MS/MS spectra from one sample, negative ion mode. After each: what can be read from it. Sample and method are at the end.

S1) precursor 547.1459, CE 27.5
# very strong, 60-100%
313.0356 [C16H9O7-] 328.0586 [C17H12O7-•] 403.1034 [C20H19O9- loss of C6H8O4]
# strong, 25-60%
314.0437 [C16H10O7-•] 329.0667 [C17H13O7-] 445.1131 [C22H21O10- loss of C4H6O3] 485.1439 [C25H25O10- loss of CH2O3]
# medium, 5-25%
57.0345 [C3H5O-] 285.0409 [C15H9O6-] 299.0211 327.0527 [C17H11O7-] 547.1428 [precursor]
# weak, 0-5%
54.9902 60.0564 99.0450 101.0242 235.1022 307.9736 407.7178 482.2218
Annotation: Ion formula probably C26H27O13-.

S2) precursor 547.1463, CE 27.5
# very strong, 60-100%
341.1031 [C19H17O6-] 413.1244 [C22H21O8- loss of C4H6O5]
# strong, 25-60%
282.0894 [C17H14O4-•] 326.0796 [C18H14O6-•]
# medium, 5-25%
59.0137 [C2H3O2-] 71.0139 [C3H3O2-] 173.0609 [C11H9O2-] 217.0507 [C12H9O4-] 223.0628 267.0664 [C16H11O4-] 281.0819 [C17H13O4-] 297.1123 [C18H17O4-] 340.0956 355.1194 [C20H19O6- loss of C6H8O7] 367.0833 [C20H15O7- loss of C6H12O6] 383.1130 [C21H19O7- loss of C5H8O6]
# weak, 0-5%
89.0240 101.0242 [C4H5O3-] 123.0449 [C7H7O2-] 137.0240 163.0402 [C9H7O3-] 387.2867
Annotation: Likely formula C26H28O13 ([M-H]-, ion C26H27O13-).

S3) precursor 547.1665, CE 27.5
# very strong, 60-100%
205.0504 [C11H9O4-] 547.1668 [precursor]
# strong, 25-60%
164.0477 [C9H8O3-•] 190.0270 [C10H6O4-•] 223.0610 [C11H11O5-]
# medium, 5-25%
59.0138 [C2H3O2-] 71.0137 [C3H3O2-] 89.0243 [C3H5O3-] 101.0241 [C4H5O3-] 113.0242 [C5H5O3-] 149.0242 [C8H5O3-] 179.0712 [C10H11O3-] 221.0815 [C12H13O4-] 265.0714 [C13H13O6-]
# weak, 0-5%
87.0088 [C3H3O3-] 119.0348 [C4H7O4-] 147.0450 [C9H7O2-] 175.0033 206.0584 208.0376 237.0766 [C12H13O5-] 385.1148
Annotation: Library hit: Sibiricose A1; C23H32O15; [M-H]-; COc1cc(C=CC(=O)OCC2OC(OC3(CO)OC(CO)C(O)C3O)C(O)C(O)C2O)cc(OC)c1O. A positional isomer or stereoisomer could give the same spectrum.

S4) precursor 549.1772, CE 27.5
# very strong, 60-100%
119.0501 [C8H7O-] 163.0400 [C9H7O3-] 549.1769 [precursor]
# medium, 5-25%
117.0344 [C8H5O-] 118.0423 [C8H6O-•] 121.0294 [C7H5O2-] 123.0452 [C7H7O2-] 145.0295 [C9H5O2-] 146.0370 [C9H6O2-•] 162.0321 [C9H6O3-•] 164.0477 176.0481 179.0347 [C9H7O4-] 179.0713 [C10H11O3-] 191.0711 [C11H11O3-] 194.0579 223.0612 [C11H11O5-] 369.0973 [C20H17O7- loss of C10H12O3] 385.1298 [C21H21O7- loss of C9H8O3]
# weak, 0-5%
59.0138 133.0292 [C8H5O2-] 161.0608 [C10H9O2-]
Annotation: Likely formula C30H30O10 ([M-H]-, ion C30H29O10-).

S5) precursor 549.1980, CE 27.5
# very strong, 60-100%
151.0400 [C8H7O3-] 387.1451 [C21H23O7- loss of C6H10O5]
# strong, 25-60%
136.0165 [C7H4O3-•]
# weak, 0-5%
59.0138 71.0137 73.0292 75.0087 85.0295 101.0242 113.0244 137.0238 160.0529 161.0454 175.0764 311.1293
Annotation: Likely formula C27H34O12 ([M-H]-, ion C27H33O12-).
Possible structures for C27H34O12 [M-H]- (probability): COc1cc(C2OCC3C(c4ccc(OC)c(OC)c4)OC(OC4OC(CO)C(O)C(O)C4O)C23)ccc1O (in silico) (0.05); Eucommin A, COc1cc(C2OCC3C(c4cc(OC)c(OC5OC(CO)C(O)C(O)C5O)c(OC)c4)OCC23)ccc1O (0.05); other (0.90)

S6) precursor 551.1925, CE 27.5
# very strong, 60-100%
150.0321 [C8H6O3-•] 163.0400 [C9H7O3-] 165.0555 [C9H9O3-]
# strong, 25-60%
119.0501 [C8H7O-] 195.0662 [C10H11O4-] 551.1926 [precursor]
# medium, 5-25%
117.0345 [C8H5O-] 118.0424 121.0294 [C7H5O2-] 149.0244 [C8H5O3-] 162.0325 180.0427 [C9H8O4-•] 503.1711 [C29H27O8- loss of CH4O2]
# weak, 0-5%
59.0137 122.0370 123.0449 133.0298 [C8H5O2-] 145.0296 151.0394 164.0479 177.0561 533.1825
Annotation: Likely formula C30H32O10 ([M-H]-, ion C30H31O10-).

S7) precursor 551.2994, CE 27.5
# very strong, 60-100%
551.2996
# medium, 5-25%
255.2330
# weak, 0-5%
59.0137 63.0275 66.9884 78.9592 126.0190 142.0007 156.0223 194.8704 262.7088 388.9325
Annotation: Not annotated.

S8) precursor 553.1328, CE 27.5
# very strong, 60-100%
517.1561 [C22H29O14- loss of HCl]
# strong, 25-60%
175.0398 [C10H7O3-] 193.0505 [C10H9O4-]
# medium, 5-25%
89.0244 [C3H5O3-] 134.0371 [C8H6O2-•] 160.0166 191.0712 [C11H11O3-] 235.0611 [C12H11O5-]
# weak, 0-5%
59.0137 [C2H3O2-] 71.0138 87.0086 101.0242 113.0244 149.0604 [C9H9O2-] 178.0276 207.0667 265.0710 295.0823 [C14H15O7-] 337.0918
Annotation: Likely formula C22H30O14 ([M+Cl]-, ion C22H30ClO14-).
Possible structures for C22H30O14 [M+Cl]- (probability): Arillatose B, COc1cc(C=CC(=O)OCC2OC(OC3(CO)OC(CO)C(O)C3O)C(O)C(O)C2O)ccc1O (0.30); COc1cc(C=CC(=O)OCC2OC(CO)(OC3OC(CO)C(O)C(O)C3O)C(O)C2O)ccc1O (0.09); other (0.61)

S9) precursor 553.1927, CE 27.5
# very strong, 60-100%
165.0554 [C9H9O3-] 391.1395 [C20H23O8- loss of C6H10O5]
# strong, 25-60%
150.0321 [C8H6O3-•] 195.0662 [C10H11O4-] 343.1183 [C19H19O6-]
# medium, 5-25%
59.0138 [C2H3O2-] 151.0398 [C8H7O3-] 164.0478 193.0504 [C10H9O4-] 311.0919 [C18H15O5-] 433.1498 [C22H25O9- loss of C4H8O4] 553.1970 [precursor]
# weak, 0-5%
71.0136 83.0138 101.0241 113.0244 [C5H5O3-] 121.0290 125.0242 136.0526 161.0456 181.0506 493.1678
Annotation: Likely formula C26H34O13 ([M-H]-, ion C26H33O13-).

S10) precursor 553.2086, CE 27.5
# very strong, 60-100%
150.0322 [C8H6O3-•] 165.0556 [C9H9O3-] 195.0662 [C10H11O4-]
# medium, 5-25%
149.0243 [C8H5O3-] 164.0482 180.0428 [C9H8O4-•] 297.0766 [C17H13O5-] 309.0779 [C18H13O5-] 312.1006 324.1006 327.1237 [C19H19O5-] 339.1237 [C20H19O5-] 505.1872 [C29H29O8- loss of CH4O2] 553.2081 [precursor]
# weak, 0-5%
121.0293 122.0376 281.0820 294.0894 309.1119 431.1512 523.1989 535.1961
Annotation: Likely formula C30H34O10 ([M-H]-, ion C30H33O10-).
Possible structures for C30H34O10 [M-H]- (probability): COc1cc(C(O)C(CO)Oc2ccc(C3Oc4c(OC)cc(C=CCO)cc4C3CO)cc2OC)ccc1O (0.08); COc1cc(C(O)C(CO)Oc2ccc(C3OCC4C(c5ccc(O)c(OC)c5)OCC34)cc2OC)ccc1O (0.06); other (0.86)

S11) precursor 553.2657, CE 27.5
# very strong, 60-100%
331.1914 [C20H27O4-]
# strong, 25-60%
59.0138 [C2H3O2-] 269.1914 [C19H25O-]
# medium, 5-25%
71.0138 [C3H3O2-] 89.0243 [C3H5O3-] 179.0560 [C6H11O6-]
# weak, 0-5%
71.8891 88.9868 101.0244 119.0351 119.0498 134.0373 178.0285 181.0501 183.8418 193.0508 287.2011 328.8084
Annotation: Likely formula C26H38O9 ([M+CH3COO]-, ion C28H41O11-). Likely class: Prenol lipids.
Possible structures for C26H38O9 [M+CH3COO]- (probability): Paniculoside III, C=C1C(=O)C23CCC4C(C)(C(=O)OC5OC(CO)C(O)C(O)C5O)CCCC4(C)C2C(O)CC1C3 (0.08); C=C1C(=O)C23CCC4C(C)(C(=O)OC5OC(CO)C(O)C(O)C5O)CCCC4(C)C2(O)CCC1C3 (0.05); other (0.87)

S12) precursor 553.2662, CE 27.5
# very strong, 60-100%
331.1919 [C20H27O4-]
# strong, 25-60%
59.0139 [C2H3O2-]
# medium, 5-25%
240.0787 256.0739 271.0981 [C16H15O4-] 287.2020 [C19H27O2-] 493.2447 [C26H37O9- loss of C2H4O2] 523.1976
# weak, 0-5%
71.0138 73.0293 [C3H5O2-] 83.0139 85.0295 89.0243 101.0244 113.0246 161.0456 165.0557 225.0561 241.0513 345.2079 [C21H29O4-] 373.2010 [C22H29O5- loss of C6H12O6] 553.2722 [precursor]
Annotation: Likely formula C26H38O9 ([M+CH3COO]-, ion C28H41O11-).
Possible structures for C26H38O9 [M+CH3COO]- (probability): Paniculoside III, C=C1C(=O)C23CCC4C(C)(C(=O)OC5OC(CO)C(O)C(O)C5O)CCCC4(C)C2C(O)CC1C3 (0.08); C=C1C(=O)C23CCC4C(C)(C(=O)OC5OC(CO)C(O)C(O)C5O)CCCC4(C)C2(O)CCC1C3 (0.05); other (0.87)

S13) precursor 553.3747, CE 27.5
# very strong, 60-100%
197.1183 [C11H17O3-] 255.2328 [C16H31O2-] 553.3749 [precursor]
# medium, 5-25%
151.1126 [C10H15O-] 161.0971 [C11H13O-] 179.1074 [C11H15O2-] 241.1083 [C12H17O5-]
# weak, 0-5%
69.0344 [C4H5O-] 123.0807 125.0969 153.1287 223.0968 281.2469 297.1343 315.1443
Annotation: Composition C31H53O8-; not identified further.

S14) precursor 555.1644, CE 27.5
# very strong, 60-100%
555.1626 [precursor]
# strong, 25-60%
339.1229
# medium, 5-25%
59.0137 [C2H3O2-] 71.0138 [C3H3O2-] 101.0243 [C4H5O3-] 113.0243 [C5H5O3-] 137.0245 [C7H5O3-] 178.0277 [C9H6O4-•] 193.0517 [C10H9O4-] 324.1003 [C19H16O5-•] 327.1237 [C19H19O5-] 411.1864
# weak, 0-5%
89.0238 [C3H5O3-] 121.0296 [C7H5O2-] 165.0562 [C9H9O3-] 176.2065 202.7874 386.4688 427.3903
Annotation: Likely formula C26H32O11 ([M+Cl]-, ion C26H32ClO11-). Likely class: 2-arylbenzofuran flavonoids.
Possible structures for C26H32O11 [M+Cl]- (probability): COc1cc(C2Oc3c(OC)cc(C=CCOC4OC(CO)C(O)C(O)C4O)cc3C2CO)ccc1O (0.22); COc1cc(CCCO)cc2c1OC(c1ccc3c(c1)OCO3)C2COC1OC(CO)C(O)C(O)C1O (0.12); COc1cc(C2Oc3c(ccc(C=CCO)c3OC)C2COC2OC(CO)C(O)C(O)C2O)ccc1O (0.04); other (0.62)

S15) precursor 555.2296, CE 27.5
# very strong, 60-100%
59.0138 [C2H3O2-] 101.0244 [C4H5O3-] 411.1879 [C17H31O11- loss of C6H8O4] 555.2298 [precursor]
# strong, 25-60%
57.0345 [C3H5O-] 61.9883 71.0138 [C3H3O2-] 73.0294 [C3H5O2-] 83.0138 [C4H3O2-] 85.0294 [C4H5O2-] 113.0245 [C5H5O3-] 249.1340 [C11H21O6-] 393.1772 [C17H29O10- loss of C6H10O5] 453.1981 [C19H33O12- loss of C4H6O3]
# medium, 5-25%
89.0245 [C3H5O3-] 99.0090 [C4H3O3-] 99.0452 [C5H7O2-] 125.0245 [C6H5O3-] 151.0398 [C8H7O3-] 161.0456 [C6H9O5-] 178.0276 193.0510 [C10H9O4-]
Annotation: Ion formula probably C23H39O15-.

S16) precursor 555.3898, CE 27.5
# very strong, 60-100%
555.3920 [precursor]
# strong, 25-60%
181.1234 [C11H17O2-] 225.1138 [C12H17O4-] 255.2334 [C16H31O2-]
# medium, 5-25%
99.0086 [C4H3O3-] 125.0969 [C8H13O-] 163.1129 [C11H15O-] 199.1343 [C11H19O3-] 207.1025 [C12H15O3-] 243.1237 [C12H19O5-] 317.1614 [C15H25O7-]
# weak, 0-5%
83.0499 [C5H7O-] 83.9061 105.0371 157.0825 429.3332 432.5137 498.5335
Annotation: Composition C31H55O8-; not identified further.

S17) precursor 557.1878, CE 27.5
# very strong, 60-100%
57.0345 [C3H5O-] 59.0138 [C2H3O2-] 99.0451 [C5H7O2-] 413.1458 [C19H25O10- loss of C6H8O4] 557.1882 [precursor]
# strong, 25-60%
101.0243 [C4H5O3-] 125.0243 [C6H5O3-]
# medium, 5-25%
71.0138 [C3H3O2-] 113.0244 [C5H5O3-] 161.0454 [C6H9O5-] 269.1034 [C13H17O6-] 311.1131 [C15H19O7-] 335.1876 [C19H27O5-] 455.1584 497.2796
# weak, 0-5%
73.0292 83.0140 85.0292 89.0241 143.0350 [C6H7O4-] 165.0571 473.1677
Annotation: Likely formula C25H34O14 ([M-H]-, ion C25H33O14-).

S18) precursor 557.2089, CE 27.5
# very strong, 60-100%
557.2091 [precursor]
# strong, 25-60%
101.0244 [C4H5O3-] 413.1668 [C16H29O12- loss of C6H8O4]
# medium, 5-25%
57.0345 [C3H5O-] 59.0138 [C2H3O2-] 71.0138 [C3H3O2-] 73.0294 [C3H5O2-] 75.0086 [C2H3O3-] 85.0294 [C4H5O2-] 89.0244 [C3H5O3-] 113.0244 [C5H5O3-] 125.0242 [C6H5O3-] 161.0454 [C6H9O5-] 251.1138 [C10H19O7-] 455.1773 [C18H31O13- loss of C4H6O3]
# weak, 0-5%
83.0138 [C4H3O2-] 89.0607 [C4H9O2-] 99.0450 [C5H7O2-] 119.0348 [C4H7O4-] 143.0349 [C6H7O4-] 159.0297 [C6H7O5-] 395.1551 [C16H27O11- loss of C6H10O5]
Annotation: Composition C22H37O16-; not identified further.

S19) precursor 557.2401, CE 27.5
# very strong, 60-100%
150.0320 [C8H6O3-•] 165.0554 [C9H9O3-]
# strong, 25-60%
59.0138 [C2H3O2-] 195.0659 [C10H11O4-] 361.1657 [C20H25O6- loss of C10H12O4] 509.2193 [C29H33O8- loss of CH4O2] 557.2365 [precursor]
# medium, 5-25%
96.9599 96.9697 101.0242 [C4H5O3-] 122.0369 [C7H6O2-•] 149.0244 [C8H5O3-] 180.0427 335.2236 [C20H31O4-] 479.1991 497.2759 539.2305 [C30H35O9- loss of H2O]
# weak, 0-5%
71.0138 [C3H3O2-] 78.9590 133.0292 [C8H5O2-] 149.0607 [C9H9O2-] 335.1866 [C19H27O5-]
Annotation: Composition C30H37O10-; not identified further.

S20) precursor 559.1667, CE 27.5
# very strong, 60-100%
175.0399 [C10H7O3-]
# strong, 25-60%
160.0163 559.1660 [precursor]
# medium, 5-25%
59.0138 [C2H3O2-] 89.0244 [C3H5O3-]
# weak, 0-5%
71.0138 [C3H3O2-] 73.0295 83.0139 87.0084 101.0246 113.0242 131.0716 132.0217 134.0367 137.0246 162.0199 173.0816 193.0496 238.0794 329.1029 395.0139 499.1484
Annotation: Likely formula C24H32O15 ([M-H]-, ion C24H31O15-).

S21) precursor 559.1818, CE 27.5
# very strong, 60-100%
167.0347 [C8H7O4-]
# strong, 25-60%
152.0114 [C7H4O4-•] 165.0554 [C9H9O3-] 559.1808 [precursor]
# medium, 5-25%
59.0138 [C2H3O2-] 108.0215 [C6H4O2-•] 123.0449 [C7H7O2-] 150.0321 [C8H6O3-•] 195.0661 [C10H11O4-]
# weak, 0-5%
71.0138 101.0244 149.0253 151.0397 [C8H7O3-] 162.0192 166.0263 173.0817 175.0395 180.0433 193.0498 361.1660 499.2911 541.1729
Annotation: Likely formula C28H32O12 ([M-H]-, ion C28H31O12-).

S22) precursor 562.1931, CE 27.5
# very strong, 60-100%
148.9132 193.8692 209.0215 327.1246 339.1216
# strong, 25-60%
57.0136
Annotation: No confident match or formula.

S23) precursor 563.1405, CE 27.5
# very strong, 60-100%
563.1403 [precursor]
# strong, 25-60%
353.0664 [C19H13O7-] 383.0770 [C20H15O8- loss of C6H12O6]
# medium, 5-25%
297.0761 [C17H13O5-] 325.0712 [C18H13O6-] 365.0657 [C20H13O7- loss of C6H14O7] 395.0767 [C21H15O8- loss of C5H12O6] 413.0882 [C21H17O9- loss of C5H10O5]
# weak, 0-5%
117.0339 191.0350 [C10H7O4-] 221.0459 296.0688 307.0611 311.0550 [C17H11O6-] 323.0565 [C18H11O6-] 324.0639 335.0557 [C19H11O6-] 337.0716 [C19H13O6-] 355.0820 425.0889 [C22H17O9- loss of C4H10O5] 443.0960 473.1064
Annotation: O=c1cc(-c2ccc(O)cc2)oc2c(C3OC(CO)C(O)C(O)C3O)c(O)c(C3OC(CO)C(O)C3O)c(O)c12 or a close isomer (C26H28O14, [M-H]-).
Possible structures for C26H28O14 [M-H]- (probability): Schaftoside, O=c1cc(-c2ccc(O)cc2)oc2c(C3OCC(O)C(O)C3O)c(O)c(C3OC(CO)C(O)C(O)C3O)c(O)c12 (0.14); Isoschaftoside, O=c1cc(-c2ccc(O)cc2)oc2c(C3OC(CO)C(O)C(O)C3O)c(O)c(C3OCC(O)C(O)C3O)c(O)c12 (0.11); Apigenin 6-C-glucoside 8-C-arabinoside, O=c1cc(-c2ccc(O)cc2)oc2c(C3OC(CO)C(O)C3O)c(O)c(C3OC(CO)C(O)C(O)C3O)c(O)c12 (0.05); O=c1cc(-c2ccc(O)cc2)oc2c(C3OC(CO)C(O)C(O)C3O)c(O)c(C3OC(CO)C(O)C3O)c(O)c12 (0.03); other (0.67)

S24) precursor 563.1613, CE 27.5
# very strong, 60-100%
175.0397 [C10H7O3-] 517.1558 [C22H29O14- loss of CH2O2]
# strong, 25-60%
193.0505 [C10H9O4-] 353.0663 383.0765 [C20H15O8- loss of C3H16O8]
# medium, 5-25%
59.0136 [C2H3O2-] 89.0242 [C3H5O3-] 134.0372 [C8H6O2-•] 149.0600 [C9H9O2-] 160.0162 191.0714 [C11H11O3-] 235.0609 [C12H11O5-] 297.0766 [C17H13O5-] 325.0720 365.0669
# weak, 0-5%
71.0135 [C3H3O2-] 101.0241 113.0242 [C5H5O3-] 311.0549 395.0754 413.0880 [C21H17O9- loss of C2H14O7] 443.0980
Annotation: Composition C23H31O16-; not identified further.

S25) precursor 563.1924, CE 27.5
# very strong, 60-100%
119.0501 [C8H7O-] 163.0400 [C9H7O3-] 563.1924 [precursor]
# strong, 25-60%
287.0561 [C15H11O6-] 302.0796 [C16H14O6-•] 317.1029 [C17H17O6-]
# weak, 0-5%
111.0086 117.0345 118.0419 121.0295 123.0452 145.0294 [C9H5O2-] 162.0322 203.0347 233.0826 288.0620 303.0859 318.1063 385.1304
Annotation: Likely formula C31H32O10 ([M-H]-, ion C31H31O10-).

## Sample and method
Source given for the study: Oryza sativa
Acquired on: Q Exactive
Dataset: Reference metabolome of Oryza sativa, several tissues, redundant spectra removed
